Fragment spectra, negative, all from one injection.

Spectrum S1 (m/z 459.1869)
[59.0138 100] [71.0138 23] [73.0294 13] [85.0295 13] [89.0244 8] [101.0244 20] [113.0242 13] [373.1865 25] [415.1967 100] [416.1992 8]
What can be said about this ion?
Likely formula C21H32O11 ([M-H]-, ion C21H31O11-). Collision energy 27.5.
Peak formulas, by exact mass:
373.1865 C18H29O8- (loss of C3H2O3)
113.0242 C5H5O3-
101.0244 C4H5O3-
89.0244 C3H5O3-
85.0295 C4H5O2-
73.0294 C3H5O2-
71.0138 C3H3O2-
59.0138 C2H3O2-

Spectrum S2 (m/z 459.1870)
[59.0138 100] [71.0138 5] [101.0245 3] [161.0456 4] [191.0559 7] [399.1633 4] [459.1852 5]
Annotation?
The ion is C21H31O11-. Collision energy 27.5.
Peak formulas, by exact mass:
459.1852 C21H31O11- (precursor)
191.0559 C7H11O6-
71.0138 C3H3O2-
59.0138 C2H3O2-

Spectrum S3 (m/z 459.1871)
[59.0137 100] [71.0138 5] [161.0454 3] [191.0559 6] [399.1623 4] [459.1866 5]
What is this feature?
The ion is C21H31O11-. Collision energy 27.5.
Peak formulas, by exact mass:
459.1866 C21H31O11- (precursor)
191.0559 C7H11O6-
71.0138 C3H3O2-
59.0137 C2H3O2-

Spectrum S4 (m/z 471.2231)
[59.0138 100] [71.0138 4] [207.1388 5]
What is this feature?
Not annotated. Collision energy 27.5.

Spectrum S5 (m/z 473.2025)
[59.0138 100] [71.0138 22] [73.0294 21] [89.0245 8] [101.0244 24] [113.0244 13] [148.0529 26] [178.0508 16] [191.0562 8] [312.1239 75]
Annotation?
The ion is C22H33O11-. Collision energy 27.5.
Peak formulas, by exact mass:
191.0562 C7H11O6-
148.0529 C9H8O2-•
113.0244 C5H5O3-
101.0244 C4H5O3-
89.0245 C3H5O3-
73.0294 C3H5O2-
71.0138 C3H3O2-
59.0138 C2H3O2-

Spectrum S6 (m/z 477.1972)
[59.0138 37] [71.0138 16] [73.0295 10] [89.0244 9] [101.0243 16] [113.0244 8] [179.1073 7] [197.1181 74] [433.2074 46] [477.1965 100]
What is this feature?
Likely formula C21H34O12 ([M-H]-, ion C21H33O12-). Collision energy 27.5.
Peak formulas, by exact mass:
477.1965 C21H33O12- (precursor)
197.1181 C11H17O3-
179.1073 C11H15O2-
113.0244 C5H5O3-
101.0243 C4H5O3-
89.0244 C3H5O3-
73.0295 C3H5O2-
71.0138 C3H3O2-
59.0138 C2H3O2-

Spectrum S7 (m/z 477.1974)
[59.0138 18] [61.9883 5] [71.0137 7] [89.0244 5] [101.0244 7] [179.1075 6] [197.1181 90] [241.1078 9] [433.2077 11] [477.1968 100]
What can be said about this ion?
Likely formula C21H34O12 ([M-H]-, ion C21H33O12-). Collision energy 27.5.
Peak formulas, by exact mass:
477.1968 C21H33O12- (precursor)
433.2077 C20H33O10- (loss of CO2)
241.1078 C12H17O5-
197.1181 C11H17O3-
179.1075 C11H15O2-
101.0244 C4H5O3-
89.0244 C3H5O3-
71.0137 C3H3O2-
59.0138 C2H3O2-

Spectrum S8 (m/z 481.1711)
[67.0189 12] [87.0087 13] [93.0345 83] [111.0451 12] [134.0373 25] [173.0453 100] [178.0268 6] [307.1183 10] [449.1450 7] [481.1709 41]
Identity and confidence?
Likely formula C23H30O11 ([M-H]-, ion C23H29O11-). Class: Organooxygen compounds. Collision energy 27.5.
Peak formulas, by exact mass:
481.1709 C23H29O11- (precursor)
449.1450 C22H25O10- (loss of CH4O)
173.0453 C7H9O5-
134.0373 C8H6O2-•
111.0451 C6H7O2-
93.0345 C6H5O-
87.0087 C3H3O3-
67.0189 C4H3O-

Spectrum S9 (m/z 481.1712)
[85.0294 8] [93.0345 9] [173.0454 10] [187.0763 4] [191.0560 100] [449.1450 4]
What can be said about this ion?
Likely formula C23H30O11 ([M-H]-, ion C23H29O11-). Class: Organooxygen compounds. Collision energy 27.5.
Peak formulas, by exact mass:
449.1450 C22H25O10- (loss of CH4O)
191.0560 C7H11O6-
173.0454 C7H9O5-
93.0345 C6H5O-
85.0294 C4H5O2-

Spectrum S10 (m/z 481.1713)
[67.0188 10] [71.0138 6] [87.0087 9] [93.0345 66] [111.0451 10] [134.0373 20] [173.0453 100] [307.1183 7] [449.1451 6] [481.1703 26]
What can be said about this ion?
Likely formula C23H30O11 ([M-H]-, ion C23H29O11-). Class: Organooxygen compounds. Collision energy 27.5.
Peak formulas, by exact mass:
481.1703 C23H29O11- (precursor)
449.1451 C22H25O10- (loss of CH4O)
173.0453 C7H9O5-
134.0373 C8H6O2-•
111.0451 C6H7O2-
93.0345 C6H5O-
87.0087 C3H3O3-
71.0138 C3H3O2-
67.0188 C4H3O-

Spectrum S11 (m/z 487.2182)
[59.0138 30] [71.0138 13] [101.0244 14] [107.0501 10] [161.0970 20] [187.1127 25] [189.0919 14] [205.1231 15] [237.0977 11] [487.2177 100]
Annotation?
The ion is C23H35O11-. Collision energy 27.5.
Peak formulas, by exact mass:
487.2177 C23H35O11- (precursor)
237.0977 C9H17O7-
205.1231 C13H17O2-
189.0919 C12H13O2-
187.1127 C13H15O-
161.0970 C11H13O-
107.0501 C7H7O-
101.0244 C4H5O3-
71.0138 C3H3O2-
59.0138 C2H3O2-

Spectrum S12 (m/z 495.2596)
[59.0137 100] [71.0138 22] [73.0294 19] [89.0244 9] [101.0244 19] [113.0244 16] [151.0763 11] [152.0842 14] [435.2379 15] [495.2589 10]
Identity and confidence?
The ion is C26H39O9-. Class: Prenol lipids. Collision energy 27.5.
Peak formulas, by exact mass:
495.2589 C26H39O9- (precursor)
152.0842 C9H12O2-•
151.0763 C9H11O2-
113.0244 C5H5O3-
101.0244 C4H5O3-
89.0244 C3H5O3-
73.0294 C3H5O2-
71.0138 C3H3O2-
59.0137 C2H3O2-

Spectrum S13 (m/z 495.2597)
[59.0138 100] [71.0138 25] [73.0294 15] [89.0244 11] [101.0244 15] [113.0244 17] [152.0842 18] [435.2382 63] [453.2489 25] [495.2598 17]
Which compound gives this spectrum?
The ion is C26H39O9-. Class: Prenol lipids. Collision energy 27.5.
Peak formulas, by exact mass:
495.2598 C26H39O9- (precursor)
152.0842 C9H12O2-•
113.0244 C5H5O3-
101.0244 C4H5O3-
89.0244 C3H5O3-
73.0294 C3H5O2-
71.0138 C3H3O2-
59.0138 C2H3O2-

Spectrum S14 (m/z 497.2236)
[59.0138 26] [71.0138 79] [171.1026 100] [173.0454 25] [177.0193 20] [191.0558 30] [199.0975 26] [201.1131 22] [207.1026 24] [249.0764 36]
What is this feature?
The ion is C21H37O13-. Collision energy 27.5.
Peak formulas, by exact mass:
207.1026 C12H15O3-
201.1131 C10H17O4-
199.0975 C10H15O4-
191.0558 C7H11O6-
177.0193 C9H5O4-
173.0454 C7H9O5-
171.1026 C9H15O3-
71.0138 C3H3O2-
59.0138 C2H3O2-

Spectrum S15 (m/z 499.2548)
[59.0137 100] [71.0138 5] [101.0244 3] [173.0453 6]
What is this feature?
No confident match or formula. Collision energy 27.5.

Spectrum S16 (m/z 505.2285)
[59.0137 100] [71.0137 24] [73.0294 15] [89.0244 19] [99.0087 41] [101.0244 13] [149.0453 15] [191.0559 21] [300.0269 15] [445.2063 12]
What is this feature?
The ion is C23H37O12-. Collision energy 27.5.
Peak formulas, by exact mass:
191.0559 C7H11O6-
149.0453 C5H9O5-
101.0244 C4H5O3-
99.0087 C4H3O3-
89.0244 C3H5O3-
73.0294 C3H5O2-
71.0137 C3H3O2-
59.0137 C2H3O2-

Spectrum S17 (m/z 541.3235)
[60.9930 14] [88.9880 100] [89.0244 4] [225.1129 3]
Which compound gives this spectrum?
Unknown. Collision energy 27.5.

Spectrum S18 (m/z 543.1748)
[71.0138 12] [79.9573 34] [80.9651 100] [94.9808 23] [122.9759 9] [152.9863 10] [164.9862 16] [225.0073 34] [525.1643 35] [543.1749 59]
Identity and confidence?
Likely formula C21H36O14S ([M-H]-, ion C21H35O14S-). Collision energy 27.5.
Peak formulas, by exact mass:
543.1749 C21H35O14S- (precursor)
525.1643 C21H33O13S- (loss of H2O)
225.0073 C6H9O7S-
164.9862 C4H5O5S-
152.9863 C3H5O5S-
122.9759 C2H3O4S-
94.9808 CH3O3S-
80.9651 HO3S-
71.0138 C3H3O2-

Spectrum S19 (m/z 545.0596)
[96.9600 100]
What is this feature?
Unknown. Collision energy 27.5.

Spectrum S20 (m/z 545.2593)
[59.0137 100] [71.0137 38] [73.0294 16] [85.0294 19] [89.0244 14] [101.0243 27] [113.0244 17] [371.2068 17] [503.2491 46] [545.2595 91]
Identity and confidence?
Likely formula C26H42O12 ([M-H]-, ion C26H41O12-). Collision energy 27.5.
Possible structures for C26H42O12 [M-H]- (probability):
CC(=O)OCC1OC(OC(C)CCC2C(C)=CC(=O)CC2(C)C)C(OC2OCC(O)(CO)C2O)C(O)C1O (in silico): 9%
CC(=O)OC1C(OC(C)CCC2C(C)=CC(=O)CC2(C)C)OC(COC2OCC(O)(CO)C2O)C(O)C1O (in silico): 4%
other: 87%
Peak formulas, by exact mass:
545.2595 C26H41O12- (precursor)
113.0244 C5H5O3-
101.0243 C4H5O3-
89.0244 C3H5O3-
85.0294 C4H5O2-
73.0294 C3H5O2-
71.0137 C3H3O2-
59.0137 C2H3O2-

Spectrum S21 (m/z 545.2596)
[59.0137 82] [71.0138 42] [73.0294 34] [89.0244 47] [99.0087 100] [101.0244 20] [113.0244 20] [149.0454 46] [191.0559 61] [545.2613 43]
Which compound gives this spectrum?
Likely formula C26H42O12 ([M-H]-, ion C26H41O12-). Collision energy 27.5.
Possible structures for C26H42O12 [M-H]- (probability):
CC(=O)OCC1OC(OC(C)CCC2C(C)=CC(=O)CC2(C)C)C(OC2OCC(O)(CO)C2O)C(O)C1O (in silico): 9%
CC(=O)OC1C(OC(C)CCC2C(C)=CC(=O)CC2(C)C)OC(COC2OCC(O)(CO)C2O)C(O)C1O (in silico): 4%
other: 87%
Peak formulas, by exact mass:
545.2613 C26H41O12- (precursor)
191.0559 C7H11O6-
149.0454 C5H9O5-
113.0244 C5H5O3-
101.0244 C4H5O3-
99.0087 C4H3O3-
89.0244 C3H5O3-
73.0294 C3H5O2-
71.0138 C3H3O2-
59.0137 C2H3O2-

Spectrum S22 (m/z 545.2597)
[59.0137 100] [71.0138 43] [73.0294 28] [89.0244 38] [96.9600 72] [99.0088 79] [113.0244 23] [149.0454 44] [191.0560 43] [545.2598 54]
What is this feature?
Likely formula C26H42O12 ([M-H]-, ion C26H41O12-). Collision energy 27.5.
Possible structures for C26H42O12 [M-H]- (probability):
CC(=O)OCC1OC(OC(C)CCC2C(C)=CC(=O)CC2(C)C)C(OC2OCC(O)(CO)C2O)C(O)C1O (in silico): 9%
CC(=O)OC1C(OC(C)CCC2C(C)=CC(=O)CC2(C)C)OC(COC2OCC(O)(CO)C2O)C(O)C1O (in silico): 4%
other: 87%
Peak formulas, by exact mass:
545.2598 C26H41O12- (precursor)
191.0560 C7H11O6-
149.0454 C5H9O5-
113.0244 C5H5O3-
99.0088 C4H3O3-
89.0244 C3H5O3-
73.0294 C3H5O2-
71.0138 C3H3O2-
59.0137 C2H3O2-

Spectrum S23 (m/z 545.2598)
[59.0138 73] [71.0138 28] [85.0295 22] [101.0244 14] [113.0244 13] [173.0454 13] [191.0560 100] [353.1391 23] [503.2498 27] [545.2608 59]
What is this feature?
Likely formula C26H42O12 ([M-H]-, ion C26H41O12-). Collision energy 27.5.
Possible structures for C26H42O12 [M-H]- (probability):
CC(=O)OCC1OC(OC(C)CCC2C(C)=CC(=O)CC2(C)C)C(OC2OCC(O)(CO)C2O)C(O)C1O (in silico): 9%
CC(=O)OC1C(OC(C)CCC2C(C)=CC(=O)CC2(C)C)OC(COC2OCC(O)(CO)C2O)C(O)C1O (in silico): 4%
other: 87%
Peak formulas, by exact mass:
545.2608 C26H41O12- (precursor)
503.2498 C24H39O11- (loss of C2H2O)
191.0560 C7H11O6-
173.0454 C7H9O5-
113.0244 C5H5O3-
101.0244 C4H5O3-
85.0295 C4H5O2-
71.0138 C3H3O2-
59.0138 C2H3O2-

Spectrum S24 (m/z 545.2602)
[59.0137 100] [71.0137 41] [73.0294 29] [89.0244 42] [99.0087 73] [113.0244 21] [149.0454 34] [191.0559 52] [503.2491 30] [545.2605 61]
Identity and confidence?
Likely formula C26H42O12 ([M-H]-, ion C26H41O12-). Collision energy 27.5.
Possible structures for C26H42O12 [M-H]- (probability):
CC(=O)OCC1OC(OC(C)CCC2C(C)=CC(=O)CC2(C)C)C(OC2OCC(O)(CO)C2O)C(O)C1O (in silico): 9%
CC(=O)OC1C(OC(C)CCC2C(C)=CC(=O)CC2(C)C)OC(COC2OCC(O)(CO)C2O)C(O)C1O (in silico): 4%
other: 87%
Peak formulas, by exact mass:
545.2605 C26H41O12- (precursor)
191.0559 C7H11O6-
149.0454 C5H9O5-
113.0244 C5H5O3-
99.0087 C4H3O3-
89.0244 C3H5O3-
73.0294 C3H5O2-
71.0137 C3H3O2-
59.0137 C2H3O2-

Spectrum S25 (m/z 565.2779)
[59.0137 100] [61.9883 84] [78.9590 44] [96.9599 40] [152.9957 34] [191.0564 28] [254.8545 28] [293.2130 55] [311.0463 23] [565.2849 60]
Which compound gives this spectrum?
Unassigned. Collision energy 27.5.

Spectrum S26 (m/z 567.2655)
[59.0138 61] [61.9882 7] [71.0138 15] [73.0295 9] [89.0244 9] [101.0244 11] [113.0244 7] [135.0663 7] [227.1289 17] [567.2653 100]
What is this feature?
The ion is C25H43O14-. Collision energy 27.5.
Peak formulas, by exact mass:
567.2653 C25H43O14- (precursor)
227.1289 C12H19O4-
135.0663 C5H11O4-
113.0244 C5H5O3-
101.0244 C4H5O3-
89.0244 C3H5O3-
73.0295 C3H5O2-
71.0138 C3H3O2-
59.0138 C2H3O2-

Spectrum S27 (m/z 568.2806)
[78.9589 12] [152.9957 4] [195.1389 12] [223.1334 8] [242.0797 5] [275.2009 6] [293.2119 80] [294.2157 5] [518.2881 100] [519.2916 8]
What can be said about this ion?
No confident match or formula. Collision energy 27.5.

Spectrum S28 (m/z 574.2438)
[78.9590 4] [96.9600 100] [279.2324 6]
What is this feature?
Unassigned. Collision energy 27.5.

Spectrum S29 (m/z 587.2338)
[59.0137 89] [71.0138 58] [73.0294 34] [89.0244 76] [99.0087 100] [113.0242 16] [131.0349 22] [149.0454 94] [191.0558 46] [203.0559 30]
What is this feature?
The ion is C27H39O14-. Collision energy 27.5.
Peak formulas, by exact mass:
203.0559 C8H11O6-
191.0558 C7H11O6-
149.0454 C5H9O5-
131.0349 C5H7O4-
113.0242 C5H5O3-
99.0087 C4H3O3-
89.0244 C3H5O3-
73.0294 C3H5O2-
71.0138 C3H3O2-
59.0137 C2H3O2-

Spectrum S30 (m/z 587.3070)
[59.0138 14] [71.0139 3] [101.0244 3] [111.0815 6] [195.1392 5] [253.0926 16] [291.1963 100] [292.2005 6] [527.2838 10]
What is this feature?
The ion is C29H47O12-. Class: Fatty Acyls. Collision energy 27.5.
Possible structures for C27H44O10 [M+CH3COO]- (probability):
CCC=CCC1C(=O)C=CC1CCCCCCCC(=O)OCC(O)COC1OC(CO)C(O)C(O)C1O: 14%
other: 86%
Peak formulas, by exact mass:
291.1963 C18H27O3-
253.0926 C9H17O8-
195.1392 C12H19O2-
111.0815 C7H11O-
59.0138 C2H3O2-

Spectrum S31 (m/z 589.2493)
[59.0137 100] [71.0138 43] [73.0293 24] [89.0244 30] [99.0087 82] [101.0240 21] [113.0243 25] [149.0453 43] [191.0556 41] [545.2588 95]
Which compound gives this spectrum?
Likely formula C27H42O14 ([M-H]-, ion C27H41O14-). Collision energy 27.5.
Peak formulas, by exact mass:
149.0453 C5H9O5-
113.0243 C5H5O3-
101.0240 C4H5O3-
99.0087 C4H3O3-
89.0244 C3H5O3-
73.0293 C3H5O2-
71.0138 C3H3O2-
59.0137 C2H3O2-

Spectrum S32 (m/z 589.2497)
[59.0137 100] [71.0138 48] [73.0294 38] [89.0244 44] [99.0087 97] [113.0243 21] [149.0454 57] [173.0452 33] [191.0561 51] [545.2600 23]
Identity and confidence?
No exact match. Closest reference: Salvionoside B, CC1=CC(=O)CC(C)(C)C1C=CC(C)OC1OC(CO)C(O)C(O)C1OC1OCC(O)(CO)C1O ([M+HCOO]- 547.2396), shifted by +42.0106 (+C2H2O). So [M+HCOO]- of C26H40O12. Treat the relationship as a lead only. Collision energy 27.5.
Peak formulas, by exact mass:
191.0561 C7H11O6-
173.0452 C7H9O5-
149.0454 C5H9O5-
113.0243 C5H5O3-
99.0087 C4H3O3-
89.0244 C3H5O3-
73.0294 C3H5O2-
71.0138 C3H3O2-
59.0137 C2H3O2-

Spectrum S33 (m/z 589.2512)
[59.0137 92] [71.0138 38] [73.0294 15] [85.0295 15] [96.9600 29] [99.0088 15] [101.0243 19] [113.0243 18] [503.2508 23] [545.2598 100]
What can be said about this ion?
Likely formula C27H42O14 ([M-H]-, ion C27H41O14-). Collision energy 27.5.
Peak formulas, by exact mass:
545.2598 C26H41O12- (loss of CO2)
503.2508 C24H39O11- (loss of C3H2O3)
113.0243 C5H5O3-
101.0243 C4H5O3-
99.0088 C4H3O3-
85.0295 C4H5O2-
73.0294 C3H5O2-
71.0138 C3H3O2-
59.0137 C2H3O2-

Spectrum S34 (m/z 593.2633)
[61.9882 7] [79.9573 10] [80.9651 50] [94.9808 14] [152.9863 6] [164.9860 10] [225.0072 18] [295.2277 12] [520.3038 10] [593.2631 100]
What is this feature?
The ion is C27H45O12S-. Collision energy 27.5.
Peak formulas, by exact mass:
593.2631 C27H45O12S- (precursor)
295.2277 C18H31O3-
225.0072 C6H9O7S-
164.9860 C4H5O5S-
152.9863 C3H5O5S-
94.9808 CH3O3S-
80.9651 HO3S-

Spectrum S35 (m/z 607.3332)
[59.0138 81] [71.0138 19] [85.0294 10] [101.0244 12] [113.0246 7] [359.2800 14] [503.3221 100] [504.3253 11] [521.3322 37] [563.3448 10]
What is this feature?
Likely formula C29H52O13 ([M-H]-, ion C29H51O13-). Collision energy 27.5.
Peak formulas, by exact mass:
563.3448 C28H51O11- (loss of CO2)
503.3221 C26H47O9-
359.2800 C20H39O5-
113.0246 C5H5O3-
101.0244 C4H5O3-
85.0294 C4H5O2-
71.0138 C3H3O2-
59.0138 C2H3O2-

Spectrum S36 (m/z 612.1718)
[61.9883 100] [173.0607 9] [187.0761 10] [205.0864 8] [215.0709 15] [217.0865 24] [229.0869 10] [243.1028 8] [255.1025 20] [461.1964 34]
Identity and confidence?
No annotation. Collision energy 27.5.

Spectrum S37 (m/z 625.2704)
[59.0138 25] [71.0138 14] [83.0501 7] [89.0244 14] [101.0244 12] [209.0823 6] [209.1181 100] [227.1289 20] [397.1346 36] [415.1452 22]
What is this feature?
The ion is C27H45O16-. Collision energy 27.5.
Peak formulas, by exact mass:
227.1289 C12H19O4-
209.1181 C12H17O3-
209.0823 C11H13O4-
101.0244 C4H5O3-
89.0244 C3H5O3-
83.0501 C5H7O-
71.0138 C3H3O2-
59.0138 C2H3O2-

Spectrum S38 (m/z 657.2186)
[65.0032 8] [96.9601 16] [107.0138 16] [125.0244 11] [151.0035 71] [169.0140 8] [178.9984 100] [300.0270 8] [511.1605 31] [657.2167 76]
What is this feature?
Likely formula C33H38O14 ([M-H]-, ion C33H37O14-). Collision energy 27.5.
Peak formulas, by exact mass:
657.2167 C33H37O14- (precursor)
511.1605 C27H27O10-
169.0140 C7H5O5-
125.0244 C6H5O3-
65.0032 C4HO-

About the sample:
Study organism: Calystegia hederacea
Instrument: Q Exactive
Dataset: Reference metabolome of Calystegia hederacea, several tissues, redundant spectra removed
